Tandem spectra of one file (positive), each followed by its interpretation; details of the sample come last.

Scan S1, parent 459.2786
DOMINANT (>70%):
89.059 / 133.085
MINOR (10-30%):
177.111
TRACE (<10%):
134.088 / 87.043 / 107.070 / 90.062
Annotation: [M+H]+ of C20H42O11. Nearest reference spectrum decaethylene glycol, C(CO)OCCOCCOCCOCCOCCOCCOCCOCCOCCO; the fit is partial, so an isomer is as likely. Elutes at 4.5 min.
Peak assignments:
- 87.043 C4H7O2+
- 89.059 C4H9O2+
- 107.070 C4H11O3+
- 177.111 C8H17O4+

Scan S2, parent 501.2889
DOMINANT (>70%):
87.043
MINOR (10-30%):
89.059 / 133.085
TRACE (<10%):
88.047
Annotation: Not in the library, but it fragments like undecaethylene glycol (OCCOCCOCCOCCOCCOCCOCCOCCOCCOCCOCCO) offset by -2.0157 = -H2. Ion C22H45O12+, neutral C22H44O12. The scaffold is a hypothesis. Elutes at 4.5 min.
Peak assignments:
- 87.043 C4H7O2+
- 89.059 C4H9O2+

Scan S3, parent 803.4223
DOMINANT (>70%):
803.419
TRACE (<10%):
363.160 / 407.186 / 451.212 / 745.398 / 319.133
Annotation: No annotation. Elutes at 4.7 min.

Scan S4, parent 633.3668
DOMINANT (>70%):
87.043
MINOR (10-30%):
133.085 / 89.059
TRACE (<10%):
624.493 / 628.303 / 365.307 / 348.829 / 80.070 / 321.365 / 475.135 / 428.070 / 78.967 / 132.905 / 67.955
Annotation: Composition C28H57O15+; not identified further. Another ion of the same compound would help confirm this. Confidence 0.97. Elutes at 4.9 min.
Peak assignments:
- 87.043 C4H7O2+
- 89.059 C4H9O2+

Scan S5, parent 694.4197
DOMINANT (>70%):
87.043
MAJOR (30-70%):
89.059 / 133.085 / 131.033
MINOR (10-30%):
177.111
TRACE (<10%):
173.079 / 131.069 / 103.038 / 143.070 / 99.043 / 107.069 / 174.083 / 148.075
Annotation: C30H64NO16+; most likely C30H60O16 as [M+NH4]+. No structure assigned. Confidence 0.93. Elutes at 5.1 min.
Candidates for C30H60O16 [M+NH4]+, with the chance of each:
- CC(=O)OCCOCCOCCOCCOCCOCCOCCOCCOCCOCCOCCOCCOCCOCCO (in silico): 18%
- none of these: 82%
Peak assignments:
- 87.043 C4H7O2+
- 89.059 C4H9O2+
- 99.043 C5H7O2+
- 103.038 C4H7O3+
- 107.069 C4H11O3+
- 131.033 C5H7O4+
- 131.069 C6H11O3+
- 143.070 C7H11O3+
- 173.079 C8H13O4+
- 177.111 C8H17O4+

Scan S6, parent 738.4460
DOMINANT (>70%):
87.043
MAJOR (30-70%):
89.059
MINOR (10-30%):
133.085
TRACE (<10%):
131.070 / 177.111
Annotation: C32H68NO17+; most likely C32H64O17 as [M+NH4]+. No structure assigned. Likely class: Organooxygen compounds. Confidence 0.96. Elutes at 5.1 min.
Candidates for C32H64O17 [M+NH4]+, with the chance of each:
- CC(=O)OCCOCCOCCOCCOCCOCCOCCOCCOCCOCCOCCOCCOCCOCCOCCO: 44%
- none of these: 56%
Peak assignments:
- 87.043 C4H7O2+
- 89.059 C4H9O2+
- 131.070 C6H11O3+
- 177.111 C8H17O4+

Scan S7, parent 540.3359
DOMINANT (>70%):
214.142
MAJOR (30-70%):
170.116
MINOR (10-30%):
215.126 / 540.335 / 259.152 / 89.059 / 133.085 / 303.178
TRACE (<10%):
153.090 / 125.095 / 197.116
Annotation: C25H50NO11+; most likely C25H49NO11 as [M+H]+. No structure assigned. Confidence 0.98. Elutes at 5.2 min.
Candidates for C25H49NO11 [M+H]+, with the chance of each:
- NC(=O)CCCCCCCC(=O)OCCOCCOCCOCCOCCOCCOCCOCCO (in silico): 14%
- none of these: 86%
Peak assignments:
- 89.059 C4H9O2+
- 125.095 C8H13O+
- 153.090 C9H13O2+
- 170.116 C9H16NO2+
- 197.116 C11H17O3+
- 214.142 C11H20NO3+
- 215.126 C11H19O4+
- 259.152 C13H23O5+
- 303.178 C15H27O6+
- 540.335 C25H50NO11+ (precursor)

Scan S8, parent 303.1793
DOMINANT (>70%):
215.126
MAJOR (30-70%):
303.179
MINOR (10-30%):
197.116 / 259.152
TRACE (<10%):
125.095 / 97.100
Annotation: C15H27O6+; most likely C15H26O6 as [M+H]+. No structure assigned. Confidence 0.90. Elutes at 5.3 min.
Candidates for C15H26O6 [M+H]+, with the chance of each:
- O=C1CCCCCCCC(=O)OCCOCCOCCO1 (in silico): 17%
- none of these: 83%
Peak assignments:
- 97.100 C7H13+
- 125.095 C8H13O+
- 197.116 C11H17O3+
- 215.126 C11H19O4+ (C4H8O2 lost)
- 259.152 C13H23O5+ (C2H4O lost)
- 303.179 C15H27O6+ (precursor)

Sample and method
Source given for the study: environmental samples
MS platform: LTQ Orbitrap Elite
Material: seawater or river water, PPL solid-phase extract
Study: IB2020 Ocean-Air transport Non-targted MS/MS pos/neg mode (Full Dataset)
